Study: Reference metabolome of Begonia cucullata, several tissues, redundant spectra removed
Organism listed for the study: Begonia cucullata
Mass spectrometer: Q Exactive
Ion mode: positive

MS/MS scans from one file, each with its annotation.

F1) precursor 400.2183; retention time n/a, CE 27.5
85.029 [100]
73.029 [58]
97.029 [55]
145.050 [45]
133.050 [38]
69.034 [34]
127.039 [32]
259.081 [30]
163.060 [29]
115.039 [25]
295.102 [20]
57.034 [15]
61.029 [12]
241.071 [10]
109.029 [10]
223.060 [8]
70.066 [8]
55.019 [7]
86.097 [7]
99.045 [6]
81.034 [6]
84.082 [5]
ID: Likely formula C16H30O10 ([M+NH4]+, ion C16H34NO10+). Likely class: Fatty Acyls. Confidence 0.99.
Peaks: m/z 163.060 C6H11O5+; m/z 145.050 C6H9O4+; m/z 133.050 C5H9O4+; m/z 127.039 C6H7O3+; m/z 115.039 C5H7O3+; m/z 109.029 C6H5O2+; m/z 99.045 C5H7O2+; m/z 97.029 C5H5O2+; m/z 85.029 C4H5O2+; m/z 81.034 C5H5O+; m/z 73.029 C3H5O2+; m/z 69.034 C4H5O+; m/z 61.029 C2H5O2+; m/z 57.034 C3H5O+; m/z 55.019 C3H3O+
Candidates for C16H30O10 [M+NH4]+, with the chance of each: CC(C)CCOC1OC(COC2OCC(O)C(O)C2O)C(O)C(O)C1O 10%; CCCCCOC1OC(COC2OCC(O)C(O)C2O)C(O)C(O)C1O (in silico) 8%; not listed 82%

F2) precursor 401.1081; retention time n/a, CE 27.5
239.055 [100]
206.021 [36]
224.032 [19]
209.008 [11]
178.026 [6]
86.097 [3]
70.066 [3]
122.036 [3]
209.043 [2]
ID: Likely formula C17H20O11 ([M+H]+, ion C17H21O11+). Likely class: Coumarins and derivatives. Confidence 1.00.
Peaks: m/z 239.055 C11H11O6+ (C6H10O5 lost); m/z 224.032 C10H8O6+•; m/z 209.008 C9H5O6+ (C8H16O5 lost); m/z 206.021 C10H6O5+•
Candidates for C17H20O11 [M+H]+, with the chance of each: COc1c(O)c(OC)c2oc(=O)ccc2c1OC1OC(CO)C(O)C(O)C1O 12%; COc1c(OC2OC(CO)C(O)C(O)C2O)c(OC)c2oc(=O)ccc2c1O 5%; not listed 83%

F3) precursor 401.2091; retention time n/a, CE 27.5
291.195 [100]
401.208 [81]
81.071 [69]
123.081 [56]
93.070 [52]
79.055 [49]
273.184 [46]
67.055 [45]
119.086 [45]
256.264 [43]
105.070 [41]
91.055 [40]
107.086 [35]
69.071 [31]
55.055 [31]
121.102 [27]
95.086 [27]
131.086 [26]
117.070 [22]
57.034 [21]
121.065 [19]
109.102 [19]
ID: Formula C22H34O4 ([M+K]+), rings plus double bonds: 6. No structure assigned.
Peaks: m/z 401.208 precursor; m/z 291.195 C18H27O3+ (C4H7KO lost); m/z 131.086 C10H11+; m/z 123.081 C8H11O+; m/z 121.102 C9H13+; m/z 121.065 C8H9O+; m/z 119.086 C9H11+; m/z 117.070 C9H9+; m/z 109.102 C8H13+; m/z 107.086 C8H11+; m/z 105.070 C8H9+; m/z 95.086 C7H11+; m/z 93.070 C7H9+; m/z 91.055 C7H7+; m/z 81.071 C6H9+; m/z 79.055 C6H7+; m/z 69.071 C5H9+; m/z 67.055 C5H7+; m/z 57.034 C3H5O+; m/z 55.055 C4H7+

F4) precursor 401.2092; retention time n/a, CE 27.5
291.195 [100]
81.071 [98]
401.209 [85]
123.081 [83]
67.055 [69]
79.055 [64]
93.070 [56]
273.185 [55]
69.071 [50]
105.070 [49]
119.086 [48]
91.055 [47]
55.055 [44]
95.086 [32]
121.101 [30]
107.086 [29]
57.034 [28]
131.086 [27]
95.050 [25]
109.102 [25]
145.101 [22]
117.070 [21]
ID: Level 3: related to the [M+K]+ ion of 3Beta-Hydroxy-23,24-Bisnorchol-5-Enic Acid, CC(C(=O)O)C1CCC2C3CC=C4CC(O)CCC4(C)C3CCC12C, with +O (+15.9949 Da). 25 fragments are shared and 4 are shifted. Formula C22H34O4, [M+K]+. The link is tentative.
Peaks: m/z 401.209 precursor; m/z 145.101 C11H13+; m/z 131.086 C10H11+; m/z 123.081 C8H11O+; m/z 121.101 C9H13+; m/z 119.086 C9H11+; m/z 117.070 C9H9+; m/z 109.102 C8H13+; m/z 107.086 C8H11+; m/z 105.070 C8H9+; m/z 95.086 C7H11+; m/z 95.050 C6H7O+; m/z 93.070 C7H9+; m/z 91.055 C7H7+; m/z 81.071 C6H9+; m/z 79.055 C6H7+; m/z 69.071 C5H9+; m/z 67.055 C5H7+; m/z 55.055 C4H7+

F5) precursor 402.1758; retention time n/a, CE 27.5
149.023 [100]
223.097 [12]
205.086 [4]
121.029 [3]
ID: Likely formula C18H24O9 ([M+NH4]+, ion C18H28NO9+). Likely class: Organooxygen compounds. Confidence 1.00.
Peaks: m/z 223.097 C12H15O4+ (C6H13NO5 lost); m/z 149.023 C8H5O3+
Candidates for C18H24O9 [M+NH4]+, with the chance of each: CCCCOC(=O)c1ccccc1C(=O)OC1OC(CO)C(O)C(O)C1O (in silico) 20%; CCCCC1(O)OC(=O)c2cccc(OC3OC(CO)C(O)C(O)C3O)c21 5%; not listed 75%

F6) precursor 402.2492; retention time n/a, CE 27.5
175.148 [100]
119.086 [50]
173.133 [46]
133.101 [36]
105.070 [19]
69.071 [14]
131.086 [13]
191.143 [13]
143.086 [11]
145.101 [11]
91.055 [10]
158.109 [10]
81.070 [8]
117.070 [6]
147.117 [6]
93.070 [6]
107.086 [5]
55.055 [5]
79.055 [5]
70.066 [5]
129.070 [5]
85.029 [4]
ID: Ion C20H36NO7+; neutral C20H32O7, RDBE 5; structure open.
Peaks: m/z 191.143 C13H19O+; m/z 175.148 C13H19+; m/z 173.133 C13H17+; m/z 147.117 C11H15+; m/z 145.101 C11H13+; m/z 143.086 C11H11+; m/z 133.101 C10H13+; m/z 131.086 C10H11+; m/z 129.070 C10H9+; m/z 119.086 C9H11+; m/z 117.070 C9H9+; m/z 107.086 C8H11+; m/z 105.070 C8H9+; m/z 93.070 C7H9+; m/z 91.055 C7H7+; m/z 85.029 C4H5O2+; m/z 81.070 C6H9+; m/z 79.055 C6H7+; m/z 69.071 C5H9+; m/z 55.055 C4H7+

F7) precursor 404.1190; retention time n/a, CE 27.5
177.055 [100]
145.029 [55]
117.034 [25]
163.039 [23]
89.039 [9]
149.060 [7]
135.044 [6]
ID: Ion formula C16H22NO11+; adduct and structure open. Confidence 0.95.
Peaks: m/z 177.055 C10H9O3+; m/z 163.039 C9H7O3+; m/z 149.060 C9H9O2+; m/z 145.029 C9H5O2+; m/z 135.044 C8H7O2+; m/z 117.034 C8H5O+; m/z 89.039 C7H5+

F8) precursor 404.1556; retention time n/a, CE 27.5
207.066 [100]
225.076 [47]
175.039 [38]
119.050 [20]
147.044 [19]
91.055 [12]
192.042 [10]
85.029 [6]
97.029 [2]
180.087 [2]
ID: Likely formula C17H22O10 ([M+NH4]+, ion C17H26NO10+). Likely class: Organooxygen compounds. Confidence 0.98.
Peaks: m/z 225.076 C11H13O5+ (C6H13NO5 lost); m/z 207.066 C11H11O4+ (C6H15NO6 lost); m/z 192.042 C10H8O4+•; m/z 175.039 C10H7O3+; m/z 147.044 C9H7O2+; m/z 119.050 C8H7O+; m/z 91.055 C7H7+; m/z 85.029 C4H5O2+
Candidates for C17H22O10 [M+NH4]+, with the chance of each: Sinapic acid O-glucoside, COc1cc(C=CC(=O)O)cc(OC)c1OC1OC(CO)C(O)C(O)C1O 44%; Sinapoylhexoside, COc1cc(C=CC(=O)OC2OC(CO)C(O)C(O)C2O)cc(OC)c1O 40%; not listed 16%

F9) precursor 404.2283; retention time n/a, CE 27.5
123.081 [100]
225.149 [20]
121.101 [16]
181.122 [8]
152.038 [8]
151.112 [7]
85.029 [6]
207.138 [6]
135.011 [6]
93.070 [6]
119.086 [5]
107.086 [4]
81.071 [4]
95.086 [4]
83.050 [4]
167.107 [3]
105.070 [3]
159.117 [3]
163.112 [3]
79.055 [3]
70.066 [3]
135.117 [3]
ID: Likely formula C19H30O8 ([M+NH4]+, ion C19H34NO8+). Confidence 0.94.
Peaks: m/z 225.149 C13H21O3+ (C6H13NO5 lost); m/z 207.138 C13H19O2+ (C6H15NO6 lost); m/z 181.122 C11H17O2+; m/z 151.112 C10H15O+; m/z 123.081 C8H11O+; m/z 121.101 C9H13+; m/z 119.086 C9H11+; m/z 107.086 C8H11+; m/z 93.070 C7H9+; m/z 85.029 C4H5O2+; m/z 81.071 C6H9+
Candidates for C19H30O8 [M+NH4]+, with the chance of each: CC1=CC(=O)CC(C)(C)C1C1OC1C(C)OC1OC(CO)C(O)C(O)C1O (in silico) 7%; CC(=O)CCC1=C(C)C(=O)C(OC2OC(CO)C(O)C(O)C2O)CC1(C)C 6%; not listed 87%

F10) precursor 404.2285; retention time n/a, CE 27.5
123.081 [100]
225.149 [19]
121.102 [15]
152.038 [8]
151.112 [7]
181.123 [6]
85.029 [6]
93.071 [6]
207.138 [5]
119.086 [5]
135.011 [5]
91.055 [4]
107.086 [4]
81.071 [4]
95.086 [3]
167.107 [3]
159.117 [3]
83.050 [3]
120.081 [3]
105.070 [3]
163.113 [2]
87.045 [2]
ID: Likely formula C19H30O8 ([M+NH4]+, ion C19H34NO8+). Confidence 0.94.
Peaks: m/z 225.149 C13H21O3+ (C6H13NO5 lost); m/z 207.138 C13H19O2+ (C6H15NO6 lost); m/z 181.123 C11H17O2+; m/z 151.112 C10H15O+; m/z 123.081 C8H11O+; m/z 121.102 C9H13+; m/z 119.086 C9H11+; m/z 107.086 C8H11+; m/z 93.071 C7H9+; m/z 91.055 C7H7+; m/z 85.029 C4H5O2+
Candidates for C19H30O8 [M+NH4]+, with the chance of each: CC1=CC(=O)CC(C)(C)C1C1OC1C(C)OC1OC(CO)C(O)C(O)C1O (in silico) 7%; CC(=O)CCC1=C(C)C(=O)C(OC2OC(CO)C(O)C(O)C2O)CC1(C)C 6%; not listed 87%

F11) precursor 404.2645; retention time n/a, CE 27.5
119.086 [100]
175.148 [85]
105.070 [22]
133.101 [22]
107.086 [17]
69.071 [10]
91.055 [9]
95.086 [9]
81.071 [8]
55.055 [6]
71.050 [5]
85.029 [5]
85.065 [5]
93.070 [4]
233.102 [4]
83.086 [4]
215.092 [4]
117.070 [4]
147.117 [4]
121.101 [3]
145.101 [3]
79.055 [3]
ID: Likely formula C20H34O7 ([M+NH4]+, ion C20H38NO7+). Confidence 0.92.
Peaks: m/z 233.102 C10H17O6+ (C10H21NO lost); m/z 175.148 C13H19+; m/z 133.101 C10H13+; m/z 119.086 C9H11+; m/z 107.086 C8H11+; m/z 105.070 C8H9+; m/z 95.086 C7H11+; m/z 93.070 C7H9+; m/z 91.055 C7H7+; m/z 85.065 C5H9O+; m/z 85.029 C4H5O2+; m/z 83.086 C6H11+; m/z 81.071 C6H9+; m/z 71.050 C4H7O+; m/z 69.071 C5H9+; m/z 55.055 C4H7+
Candidates for C20H34O7 [M+NH4]+, with the chance of each: COC(C)C=CC1=C(C)CC(OC2OC(CO)C(O)C(O)C2O)CC1(C)C 31%; C=C1C=C(C)C(C(O)CC(C)OC2OC(CO)C(O)C(O)C2O)C(C)(C)C1 7%; not listed 62%

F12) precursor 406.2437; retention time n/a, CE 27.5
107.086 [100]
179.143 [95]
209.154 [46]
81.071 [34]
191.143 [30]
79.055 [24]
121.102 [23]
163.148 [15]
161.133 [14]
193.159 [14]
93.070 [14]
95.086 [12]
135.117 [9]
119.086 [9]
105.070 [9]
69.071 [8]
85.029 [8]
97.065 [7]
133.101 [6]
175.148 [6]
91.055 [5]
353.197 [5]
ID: Likely formula C19H32O8 ([M+NH4]+, ion C19H36NO8+). Confidence 1.00.
Peaks: m/z 353.197 C19H29O6+ (2 H2O + NH3 lost); m/z 209.154 C13H21O2+ (C6H15NO6 lost); m/z 193.159 C13H21O+; m/z 191.143 C13H19O+; m/z 179.143 C12H19O+; m/z 175.148 C13H19+; m/z 163.148 C12H19+; m/z 161.133 C12H17+; m/z 135.117 C10H15+; m/z 133.101 C10H13+; m/z 121.102 C9H13+; m/z 119.086 C9H11+; m/z 107.086 C8H11+; m/z 105.070 C8H9+; m/z 97.065 C6H9O+; m/z 95.086 C7H11+; m/z 93.070 C7H9+; m/z 91.055 C7H7+; m/z 85.029 C4H5O2+; m/z 81.071 C6H9+; m/z 79.055 C6H7+; m/z 69.071 C5H9+

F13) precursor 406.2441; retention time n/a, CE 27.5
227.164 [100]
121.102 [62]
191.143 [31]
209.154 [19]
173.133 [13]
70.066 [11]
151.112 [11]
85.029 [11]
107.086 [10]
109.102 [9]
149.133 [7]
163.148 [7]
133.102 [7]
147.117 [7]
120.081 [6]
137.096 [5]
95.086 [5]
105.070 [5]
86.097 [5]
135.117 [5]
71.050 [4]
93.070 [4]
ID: Likely formula C19H32O8 ([M+NH4]+, ion C19H36NO8+). Confidence 0.97.
Peaks: m/z 227.164 C13H23O3+ (C6H13NO5 lost); m/z 209.154 C13H21O2+ (C6H15NO6 lost); m/z 191.143 C13H19O+; m/z 173.133 C13H17+; m/z 163.148 C12H19+; m/z 151.112 C10H15O+; m/z 149.133 C11H17+; m/z 147.117 C11H15+; m/z 137.096 C9H13O+; m/z 135.117 C10H15+; m/z 133.102 C10H13+; m/z 121.102 C9H13+; m/z 109.102 C8H13+; m/z 107.086 C8H11+; m/z 105.070 C8H9+; m/z 95.086 C7H11+; m/z 93.070 C7H9+; m/z 85.029 C4H5O2+; m/z 71.050 C4H7O+

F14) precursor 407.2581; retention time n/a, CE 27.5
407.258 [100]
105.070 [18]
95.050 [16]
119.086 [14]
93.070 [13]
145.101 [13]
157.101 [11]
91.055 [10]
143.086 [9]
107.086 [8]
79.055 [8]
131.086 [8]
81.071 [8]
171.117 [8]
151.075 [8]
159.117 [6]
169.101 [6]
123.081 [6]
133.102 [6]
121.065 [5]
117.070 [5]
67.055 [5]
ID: Ion formula probably C27H35O3+. Confidence 0.84.
Peaks: m/z 407.258 precursor; m/z 171.117 C13H15+; m/z 169.101 C13H13+; m/z 159.117 C12H15+; m/z 157.101 C12H13+; m/z 151.075 C9H11O2+; m/z 145.101 C11H13+; m/z 143.086 C11H11+; m/z 133.102 C10H13+; m/z 131.086 C10H11+; m/z 123.081 C8H11O+; m/z 121.065 C8H9O+; m/z 119.086 C9H11+; m/z 117.070 C9H9+; m/z 107.086 C8H11+; m/z 105.070 C8H9+; m/z 95.050 C6H7O+; m/z 93.070 C7H9+; m/z 91.055 C7H7+; m/z 81.071 C6H9+; m/z 79.055 C6H7+; m/z 67.055 C5H7+

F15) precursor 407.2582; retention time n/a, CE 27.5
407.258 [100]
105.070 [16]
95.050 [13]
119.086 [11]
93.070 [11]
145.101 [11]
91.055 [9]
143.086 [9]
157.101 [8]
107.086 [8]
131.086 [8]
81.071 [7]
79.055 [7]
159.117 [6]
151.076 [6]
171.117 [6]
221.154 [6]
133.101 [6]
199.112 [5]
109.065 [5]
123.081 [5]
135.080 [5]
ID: Ion formula probably C27H35O3+. Confidence 0.84.
Peaks: m/z 407.258 precursor; m/z 221.154 C14H21O2+ (C13H14O lost); m/z 199.112 C14H15O+; m/z 171.117 C13H15+; m/z 159.117 C12H15+; m/z 157.101 C12H13+; m/z 151.076 C9H11O2+; m/z 145.101 C11H13+; m/z 143.086 C11H11+; m/z 135.080 C9H11O+; m/z 133.101 C10H13+; m/z 131.086 C10H11+; m/z 123.081 C8H11O+; m/z 119.086 C9H11+; m/z 109.065 C7H9O+; m/z 107.086 C8H11+; m/z 105.070 C8H9+; m/z 95.050 C6H7O+; m/z 93.070 C7H9+; m/z 91.055 C7H7+; m/z 81.071 C6H9+; m/z 79.055 C6H7+

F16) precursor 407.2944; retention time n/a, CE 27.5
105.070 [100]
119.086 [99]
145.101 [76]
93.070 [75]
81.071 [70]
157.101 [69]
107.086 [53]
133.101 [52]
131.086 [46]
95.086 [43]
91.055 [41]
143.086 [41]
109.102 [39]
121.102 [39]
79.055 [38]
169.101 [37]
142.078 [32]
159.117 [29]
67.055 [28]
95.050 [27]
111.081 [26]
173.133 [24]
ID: Ion formula probably C28H39O2+. Confidence 0.77.
Peaks: m/z 173.133 C13H17+; m/z 169.101 C13H13+; m/z 159.117 C12H15+; m/z 157.101 C12H13+; m/z 145.101 C11H13+; m/z 143.086 C11H11+; m/z 142.078 C11H10+•; m/z 133.101 C10H13+; m/z 131.086 C10H11+; m/z 121.102 C9H13+; m/z 119.086 C9H11+; m/z 111.081 C7H11O+; m/z 109.102 C8H13+; m/z 107.086 C8H11+; m/z 105.070 C8H9+; m/z 95.086 C7H11+; m/z 95.050 C6H7O+; m/z 93.070 C7H9+; m/z 91.055 C7H7+; m/z 81.071 C6H9+; m/z 79.055 C6H7+; m/z 67.055 C5H7+

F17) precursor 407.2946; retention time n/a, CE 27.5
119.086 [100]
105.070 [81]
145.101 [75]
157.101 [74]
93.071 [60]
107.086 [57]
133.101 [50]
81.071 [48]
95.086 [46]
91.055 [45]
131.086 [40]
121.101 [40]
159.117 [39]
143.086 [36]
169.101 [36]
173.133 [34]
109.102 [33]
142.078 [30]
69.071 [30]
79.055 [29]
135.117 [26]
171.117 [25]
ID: Ion formula probably C28H39O2+. Confidence 0.77.
Peaks: m/z 173.133 C13H17+; m/z 171.117 C13H15+; m/z 169.101 C13H13+; m/z 159.117 C12H15+; m/z 157.101 C12H13+; m/z 145.101 C11H13+; m/z 143.086 C11H11+; m/z 142.078 C11H10+•; m/z 135.117 C10H15+; m/z 133.101 C10H13+; m/z 131.086 C10H11+; m/z 121.101 C9H13+; m/z 119.086 C9H11+; m/z 109.102 C8H13+; m/z 107.086 C8H11+; m/z 105.070 C8H9+; m/z 95.086 C7H11+; m/z 93.071 C7H9+; m/z 91.055 C7H7+; m/z 81.071 C6H9+; m/z 79.055 C6H7+; m/z 69.071 C5H9+

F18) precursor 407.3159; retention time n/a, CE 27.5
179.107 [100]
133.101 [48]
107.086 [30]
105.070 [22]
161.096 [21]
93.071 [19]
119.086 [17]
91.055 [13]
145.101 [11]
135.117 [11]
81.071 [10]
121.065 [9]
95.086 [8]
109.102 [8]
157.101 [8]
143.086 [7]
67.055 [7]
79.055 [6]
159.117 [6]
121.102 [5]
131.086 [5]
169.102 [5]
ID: Ion formula C25H43O4+; adduct and structure open. Confidence 0.97.
Peaks: m/z 179.107 C11H15O2+; m/z 169.102 C13H13+; m/z 161.096 C11H13O+; m/z 159.117 C12H15+; m/z 157.101 C12H13+; m/z 145.101 C11H13+; m/z 143.086 C11H11+; m/z 135.117 C10H15+; m/z 133.101 C10H13+; m/z 131.086 C10H11+; m/z 121.102 C9H13+; m/z 121.065 C8H9O+; m/z 119.086 C9H11+; m/z 109.102 C8H13+; m/z 107.086 C8H11+; m/z 105.070 C8H9+; m/z 95.086 C7H11+; m/z 93.071 C7H9+; m/z 91.055 C7H7+; m/z 81.071 C6H9+; m/z 79.055 C6H7+; m/z 67.055 C5H7+

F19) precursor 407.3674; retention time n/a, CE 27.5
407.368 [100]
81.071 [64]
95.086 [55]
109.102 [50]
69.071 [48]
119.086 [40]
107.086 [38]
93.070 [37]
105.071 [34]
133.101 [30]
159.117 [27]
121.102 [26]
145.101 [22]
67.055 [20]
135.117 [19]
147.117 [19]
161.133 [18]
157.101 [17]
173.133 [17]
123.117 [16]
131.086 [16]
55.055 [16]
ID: Ion formula C30H47+; adduct and structure open. Confidence 0.97.
Peaks: m/z 407.368 precursor; m/z 173.133 C13H17+; m/z 161.133 C12H17+; m/z 159.117 C12H15+; m/z 157.101 C12H13+; m/z 147.117 C11H15+; m/z 145.101 C11H13+; m/z 135.117 C10H15+; m/z 133.101 C10H13+; m/z 131.086 C10H11+; m/z 123.117 C9H15+; m/z 121.102 C9H13+; m/z 119.086 C9H11+; m/z 109.102 C8H13+; m/z 107.086 C8H11+; m/z 105.071 C8H9+; m/z 95.086 C7H11+; m/z 93.070 C7H9+; m/z 81.071 C6H9+; m/z 69.071 C5H9+; m/z 67.055 C5H7+; m/z 55.055 C4H7+

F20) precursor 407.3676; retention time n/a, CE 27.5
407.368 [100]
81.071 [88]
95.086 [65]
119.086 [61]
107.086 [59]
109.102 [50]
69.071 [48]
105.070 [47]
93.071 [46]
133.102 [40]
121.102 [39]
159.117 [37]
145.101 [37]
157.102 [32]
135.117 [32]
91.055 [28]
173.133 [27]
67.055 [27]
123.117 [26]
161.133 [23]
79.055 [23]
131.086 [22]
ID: Ion formula C30H47+; adduct and structure open. Confidence 0.97.
Peaks: m/z 407.368 precursor; m/z 173.133 C13H17+; m/z 161.133 C12H17+; m/z 159.117 C12H15+; m/z 157.102 C12H13+; m/z 145.101 C11H13+; m/z 135.117 C10H15+; m/z 133.102 C10H13+; m/z 131.086 C10H11+; m/z 123.117 C9H15+; m/z 121.102 C9H13+; m/z 119.086 C9H11+; m/z 109.102 C8H13+; m/z 107.086 C8H11+; m/z 105.070 C8H9+; m/z 95.086 C7H11+; m/z 93.071 C7H9+; m/z 91.055 C7H7+; m/z 81.071 C6H9+; m/z 79.055 C6H7+; m/z 69.071 C5H9+; m/z 67.055 C5H7+

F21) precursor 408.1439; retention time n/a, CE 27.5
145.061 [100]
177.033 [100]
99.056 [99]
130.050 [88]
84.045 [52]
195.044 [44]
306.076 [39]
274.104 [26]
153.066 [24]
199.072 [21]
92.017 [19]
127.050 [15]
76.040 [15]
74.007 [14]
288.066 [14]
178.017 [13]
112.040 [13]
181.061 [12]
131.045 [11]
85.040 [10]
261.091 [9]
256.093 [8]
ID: Likely formula C15H25N3O8S ([M+H]+, ion C15H26N3O8S+). Likely class: Carboxylic acids and derivatives. Confidence 0.99.
Peaks: m/z 306.076 C10H16N3O6S+ (C5H10O2 lost); m/z 288.066 C10H14N3O5S+ (C5H12O3 lost); m/z 274.104 C10H16N3O6+ (C5H10O2S lost); m/z 261.091 C10H17N2O4S+ (C5H9NO4 lost); m/z 256.093 C10H14N3O5+ (C5H12O3S lost); m/z 199.072 C8H11N2O4+; m/z 181.061 C8H9N2O3+; m/z 178.017 C5H8NO4S+; m/z 153.066 C7H9N2O2+; m/z 145.061 C5H9N2O3+; m/z 131.045 C4H7N2O3+; m/z 130.050 C5H8NO3+; m/z 127.050 C5H7N2O2+; m/z 112.040 C5H6NO2+; m/z 99.056 C4H7N2O+; m/z 92.017 C2H6NOS+; m/z 85.040 C3H5N2O+; m/z 84.045 C4H6NO+; m/z 76.040 C2H6NO2+; m/z 74.007 C2H4NS+

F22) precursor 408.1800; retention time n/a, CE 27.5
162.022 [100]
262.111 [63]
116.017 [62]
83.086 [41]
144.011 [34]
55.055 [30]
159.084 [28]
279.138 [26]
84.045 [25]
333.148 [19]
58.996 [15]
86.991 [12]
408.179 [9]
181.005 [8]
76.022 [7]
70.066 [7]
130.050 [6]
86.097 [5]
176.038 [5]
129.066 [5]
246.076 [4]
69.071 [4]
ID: Likely formula C16H29N3O7S ([M+H]+, ion C16H30N3O7S+). Likely class: Carboxylic acids and derivatives. Confidence 0.96.
Peaks: m/z 408.179 precursor; m/z 333.148 C14H25N2O5S+ (C2H5NO2 lost); m/z 279.138 C11H23N2O4S+ (C5H7NO3 lost); m/z 262.111 C11H20NO4S+ (C5H10N2O3 lost); m/z 176.038 C6H10NO3S+; m/z 162.022 C5H8NO3S+; m/z 159.084 C8H15OS+; m/z 144.011 C5H6NO2S+; m/z 130.050 C5H8NO3+; m/z 129.066 C5H9N2O2+; m/z 116.017 C4H6NOS+; m/z 86.991 C3H3OS+; m/z 86.097 C5H12N+; m/z 84.045 C4H6NO+; m/z 83.086 C6H11+; m/z 76.022 C2H6NS+; m/z 70.066 C4H8N+; m/z 69.071 C5H9+; m/z 58.996 C2H3S+; m/z 55.055 C4H7+
Candidates for C16H29N3O7S [M+H]+, with the chance of each: CCCC(CCO)SCC(NC(=O)CCC(N)C(=O)O)C(=O)NCC(=O)O 30%; not listed 70%

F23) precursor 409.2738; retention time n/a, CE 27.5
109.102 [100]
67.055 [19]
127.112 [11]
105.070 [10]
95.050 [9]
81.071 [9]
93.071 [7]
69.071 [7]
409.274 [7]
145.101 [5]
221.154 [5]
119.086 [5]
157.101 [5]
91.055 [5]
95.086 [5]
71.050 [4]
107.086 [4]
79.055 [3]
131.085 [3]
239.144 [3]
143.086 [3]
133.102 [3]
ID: Ion formula C27H37O3+; adduct and structure open. Confidence 0.97.
Peaks: m/z 409.274 precursor; m/z 221.154 C14H21O2+ (C13H16O lost); m/z 157.101 C12H13+; m/z 145.101 C11H13+; m/z 127.112 C8H15O+; m/z 119.086 C9H11+; m/z 109.102 C8H13+; m/z 105.070 C8H9+; m/z 95.086 C7H11+; m/z 95.050 C6H7O+; m/z 93.071 C7H9+; m/z 91.055 C7H7+; m/z 81.071 C6H9+; m/z 71.050 C4H7O+; m/z 69.071 C5H9+; m/z 67.055 C5H7+

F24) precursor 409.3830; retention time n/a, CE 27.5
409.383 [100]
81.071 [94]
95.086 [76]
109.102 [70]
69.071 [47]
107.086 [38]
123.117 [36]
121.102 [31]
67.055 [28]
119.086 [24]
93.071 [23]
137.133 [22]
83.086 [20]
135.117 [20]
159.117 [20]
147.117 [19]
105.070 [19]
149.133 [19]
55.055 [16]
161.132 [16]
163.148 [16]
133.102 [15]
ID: Ion formula C30H49+; adduct and structure open. Confidence 1.00.
Peaks: m/z 409.383 precursor; m/z 163.148 C12H19+; m/z 161.132 C12H17+; m/z 159.117 C12H15+; m/z 149.133 C11H17+; m/z 147.117 C11H15+; m/z 137.133 C10H17+; m/z 135.117 C10H15+; m/z 133.102 C10H13+; m/z 123.117 C9H15+; m/z 121.102 C9H13+; m/z 119.086 C9H11+; m/z 109.102 C8H13+; m/z 107.086 C8H11+; m/z 105.070 C8H9+; m/z 95.086 C7H11+; m/z 93.071 C7H9+; m/z 83.086 C6H11+; m/z 81.071 C6H9+; m/z 69.071 C5H9+; m/z 67.055 C5H7+; m/z 55.055 C4H7+

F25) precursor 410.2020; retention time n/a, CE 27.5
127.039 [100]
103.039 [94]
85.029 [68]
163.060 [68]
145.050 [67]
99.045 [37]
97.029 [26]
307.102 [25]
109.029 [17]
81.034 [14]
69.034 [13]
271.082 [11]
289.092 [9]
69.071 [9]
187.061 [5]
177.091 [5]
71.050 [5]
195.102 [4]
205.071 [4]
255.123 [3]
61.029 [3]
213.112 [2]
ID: Likely formula C17H28O10 ([M+NH4]+, ion C17H32NO10+). Likely class: Saccharolipids. Confidence 0.99.
Peaks: m/z 307.102 C12H19O9+ (C5H13NO lost); m/z 195.102 C11H15O3+; m/z 187.061 C8H11O5+; m/z 177.091 C11H13O2+; m/z 163.060 C6H11O5+; m/z 145.050 C6H9O4+; m/z 127.039 C6H7O3+; m/z 109.029 C6H5O2+; m/z 103.039 C4H7O3+; m/z 99.045 C5H7O2+; m/z 97.029 C5H5O2+; m/z 85.029 C4H5O2+; m/z 81.034 C5H5O+; m/z 71.050 C4H7O+; m/z 69.071 C5H9+; m/z 69.034 C4H5O+
Candidates for C17H28O10 [M+NH4]+, with the chance of each: C=C(C)CCOC1OC(COC(=O)CC(C)(O)CC(=O)O)C(O)C(O)C1O (in silico) 17%; not listed 83%
